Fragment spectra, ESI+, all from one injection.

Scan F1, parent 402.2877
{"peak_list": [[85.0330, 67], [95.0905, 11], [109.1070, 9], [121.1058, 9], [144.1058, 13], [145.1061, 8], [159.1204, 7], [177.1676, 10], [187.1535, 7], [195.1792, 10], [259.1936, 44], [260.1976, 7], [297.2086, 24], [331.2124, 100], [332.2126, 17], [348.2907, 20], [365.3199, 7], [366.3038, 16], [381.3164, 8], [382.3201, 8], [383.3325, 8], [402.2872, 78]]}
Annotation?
Ion formula C21H40NO6+; adduct and structure open. It comes off at 4.9 min.
Peaks: m/z 402.2872 C21H40NO6+ precursor; m/z 331.2124 C17H31O6+ (loss of C4H9N); m/z 297.2086 C17H29O4+; m/z 259.1936 C14H27O4+

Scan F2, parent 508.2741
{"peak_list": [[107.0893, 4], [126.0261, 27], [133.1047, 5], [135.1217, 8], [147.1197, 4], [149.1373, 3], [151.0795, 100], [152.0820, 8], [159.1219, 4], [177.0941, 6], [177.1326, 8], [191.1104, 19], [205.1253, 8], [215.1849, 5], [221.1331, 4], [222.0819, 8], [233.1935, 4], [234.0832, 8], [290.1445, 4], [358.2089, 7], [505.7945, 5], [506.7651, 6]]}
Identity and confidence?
Ion formula C27H42NO6S+; adduct and structure open. Likely class: Prenol lipids. It comes off at 5.9 min.
Peaks: m/z 358.2089 C18H32NO4S+; m/z 222.0819 C8H16NO4S+; m/z 215.1849 C13H27S+; m/z 191.1104 C9H19O2S+; m/z 177.1326 C9H21OS+; m/z 159.1219 C9H19S+; m/z 151.0795 C6H15O2S+; m/z 133.1047 C7H17S+

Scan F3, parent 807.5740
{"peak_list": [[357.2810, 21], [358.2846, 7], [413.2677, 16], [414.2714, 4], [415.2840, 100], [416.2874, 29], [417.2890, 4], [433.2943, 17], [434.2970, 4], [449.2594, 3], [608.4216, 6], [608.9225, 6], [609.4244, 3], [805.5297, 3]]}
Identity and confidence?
Ion formula C48H80NaO8+; adduct and structure open. It comes off at 6.2 min.
Peaks: m/z 413.2677 C24H38NaO4+

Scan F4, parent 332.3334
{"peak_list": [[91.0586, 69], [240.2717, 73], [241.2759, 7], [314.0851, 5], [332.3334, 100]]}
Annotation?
Benzyl-dimethyl-tetradecylammonium, CCCCCCCCCCCCCC[N+](C)(C)Cc1ccccc1 or a close isomer (C23H42N, [M]+). Likely class: Benzene and substituted derivatives. It comes off at 7.1 min.
Peaks: m/z 332.3334 C23H42N+ precursor; m/z 240.2717 C16H34N+ (loss of C7H8)
Chance of each structure for C23H42N [M]+: 0.96 Benzyl-dimethyl-tetradecylammonium, CCCCCCCCCCCCCC[N+](C)(C)Cc1ccccc1; 0.04 something else

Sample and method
Species: Mus musculus
Acquired on: impact
Preparation in this study: Frozen fecal pellets extracted with 50% methanol; reverse-phase C18 LC-MS on a Bruker maXis Impact QTOF, ESI positive mode.
Study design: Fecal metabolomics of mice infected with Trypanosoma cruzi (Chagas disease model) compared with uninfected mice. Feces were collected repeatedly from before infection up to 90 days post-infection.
Time: day 24 post-infection
Method: LC-MS C18 positive ESI, maXis Impact
Latitude and longitude as deposited: 32.84 N, 117.26 W
Infection phase: post
Material: feces
Extract: 50% methanol
Health: Chagas disease (infected)
Treatment: Trypanosoma cruzi infection (CL+Luc)
